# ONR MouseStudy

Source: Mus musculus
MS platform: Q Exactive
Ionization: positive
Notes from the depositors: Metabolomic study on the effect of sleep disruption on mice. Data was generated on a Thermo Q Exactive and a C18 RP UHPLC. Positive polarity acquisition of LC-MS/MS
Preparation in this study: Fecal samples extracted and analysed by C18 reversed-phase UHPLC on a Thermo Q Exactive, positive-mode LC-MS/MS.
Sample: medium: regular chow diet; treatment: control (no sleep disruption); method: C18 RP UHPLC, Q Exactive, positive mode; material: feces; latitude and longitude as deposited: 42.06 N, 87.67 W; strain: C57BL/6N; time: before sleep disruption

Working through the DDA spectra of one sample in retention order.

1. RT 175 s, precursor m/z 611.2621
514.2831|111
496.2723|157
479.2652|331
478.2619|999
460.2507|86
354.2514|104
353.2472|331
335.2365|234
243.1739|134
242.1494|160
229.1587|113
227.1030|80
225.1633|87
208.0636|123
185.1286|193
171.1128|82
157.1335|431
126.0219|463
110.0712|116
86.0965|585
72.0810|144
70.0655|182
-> Likely formula C26H43NO10S2 ([M+NH4]+, ion C26H47N2O10S2+). Likely class: Steroids and steroid derivatives.
Structure candidates for C26H43NO10S2 [M+NH4]+, most likely first: 0.06 Taurocholenate sulfate, CC(C=CC(=O)NCCS(=O)(=O)O)C1CCC2C3C(O)CC4CC(OS(=O)(=O)O)CCC4(C)C3CC(O)C12C | 0.06 CC(CCC(=O)NCCS(=O)(=O)O)C1CCC2C3C(O)CC4CC(=O)CCC4(C)C3CC(OS(=O)(=O)O)C12C (in silico) | 0.05 CC(CCC(=O)NCCS(=O)(=O)O)C1CCC2C3C(OS(=O)(=O)O)CC4CC(=O)CCC4(C)C3CC(O)C12C (in silico) | 0.83 none of these
Peak assignments: 514.2831: C26H44NO7S+ (H3NO3S lost) | 496.2723: C23H46NO6S2+ | 460.2507: C22H38NO9+ | 243.1739: C17H23O+ | 229.1587: C16H21O+ | 227.1030: C10H15N2O4+ | 225.1633: C17H21+ | 208.0636: C7H14NO4S+ | 185.1286: C9H17N2O2+ | 171.1128: C8H15N2O2+ | 157.1335: C8H17N2O+ | 126.0219: C2H8NO3S+ | 86.0965: C5H12N+ | 72.0810: C4H10N+ | 70.0655: C4H8N+

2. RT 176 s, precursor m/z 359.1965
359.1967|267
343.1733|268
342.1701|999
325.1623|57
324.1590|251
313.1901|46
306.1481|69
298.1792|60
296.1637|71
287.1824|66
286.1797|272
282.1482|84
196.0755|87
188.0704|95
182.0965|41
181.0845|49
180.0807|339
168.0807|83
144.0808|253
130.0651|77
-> Likely formula C20H26N2O4 ([M+H]+, ion C20H27N2O4+).
Structure candidates for C20H26N2O4 [M+H]+, most likely first: 0.17 O=C(O)CCCCCCCC1NC(C(=O)O)Cc2c1[nH]c1ccccc21 (in silico) | 0.83 none of these
Peak assignments: 359.1967: C20H27N2O4+ precursor | 342.1701: C20H24NO4+ (NH3 lost) | 324.1590: C20H22NO3+ (H2O + NH3 lost) | 313.1901: C19H25N2O2+ (CH2O2 lost) | 306.1481: C20H20NO2+ (2 H2O + NH3 lost) | 298.1792: C19H24NO2+ (CH3NO2 lost) | 296.1637: C19H22NO2+ (CH5NO2 lost) | 286.1797: C18H24NO2+ (C2H3NO2 lost) | 282.1482: C18H20NO2+ (C2H7NO2 lost) | 196.0755: C13H10NO+ | 188.0704: C11H10NO2+ | 182.0965: C13H12N+ | 180.0807: C13H10N+ | 168.0807: C12H10N+ | 144.0808: C10H10N+ | 130.0651: C9H8N+

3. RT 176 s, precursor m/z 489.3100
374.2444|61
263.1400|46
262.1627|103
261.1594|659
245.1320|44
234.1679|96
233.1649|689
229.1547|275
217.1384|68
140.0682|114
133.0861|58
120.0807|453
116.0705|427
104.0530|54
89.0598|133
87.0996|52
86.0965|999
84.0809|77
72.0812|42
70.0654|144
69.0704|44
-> Likely formula C26H40N4O5 ([M+H]+, ion C26H41N4O5+).
Structure candidates for C26H40N4O5 [M+H]+, most likely first: 0.09 CCC(C)C(N)C(=O)NC(Cc1ccccc1)C(=O)NC(C(=O)N1CCCC1C(=O)O)C(C)CC (in silico) | 0.03 CCC(C)C(N)C(=O)NC(Cc1ccccc1)C(=O)NC(CC(C)C)C(=O)N1CCCC1C(=O)O (in silico) | 0.03 CCC(C)C(NC(=O)C(Cc1ccccc1)NC(=O)C(N)CC(C)C)C(=O)N1CCCC1C(=O)O (in silico) | 0.85 none of these
Peak assignments: 374.2444: C21H32N3O3+ | 263.1400: C14H19N2O3+ | 261.1594: C15H21N2O2+ | 245.1320: C19H17+ | 233.1649: C14H21N2O+ | 229.1547: C11H21N2O3+ | 120.0807: C8H10N+ | 116.0705: C5H10NO2+ | 86.0965: C5H12N+ | 84.0809: C5H10N+ | 72.0812: C4H10N+ | 70.0654: C4H8N+ | 69.0704: C5H9+

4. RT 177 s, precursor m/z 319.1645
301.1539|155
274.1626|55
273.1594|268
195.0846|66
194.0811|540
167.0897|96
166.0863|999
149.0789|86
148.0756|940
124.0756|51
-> Likely formula C17H22N2O4 ([M+H]+, ion C17H23N2O4+).
Peak assignments: 301.1539: C17H21N2O3+ (H2O lost) | 273.1594: C16H21N2O2+ (CH2O2 lost) | 194.0811: C10H12NO3+ | 166.0863: C9H12NO2+ | 148.0756: C9H10NO+ | 124.0756: C7H10NO+

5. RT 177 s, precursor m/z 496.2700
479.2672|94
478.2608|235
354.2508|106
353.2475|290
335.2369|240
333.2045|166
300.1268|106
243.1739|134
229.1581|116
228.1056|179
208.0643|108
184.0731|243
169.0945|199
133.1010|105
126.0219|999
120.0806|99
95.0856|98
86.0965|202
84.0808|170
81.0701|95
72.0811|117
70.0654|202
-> Level 3: C26H41NO6S | [M+H]+ | CC(CCC(=O)NCCS(=O)(=O)O)C1CCC2C3C=CC4CC(=O)CCC4(C)C3CC(O)C12C or isomer Possibly an in-source product of 1.
Peak assignments: 478.2608: C26H40NO5S+ (H2O lost) | 353.2475: C24H33O2+ | 335.2369: C24H31O+ | 243.1739: C17H23O+ | 229.1581: C16H21O+ | 208.0643: C7H14NO4S+ | 133.1010: C10H13+ | 126.0219: C2H8NO3S+ | 95.0856: C7H11+ | 86.0965: C5H12N+ | 81.0701: C6H9+ | 70.0654: C4H8N+
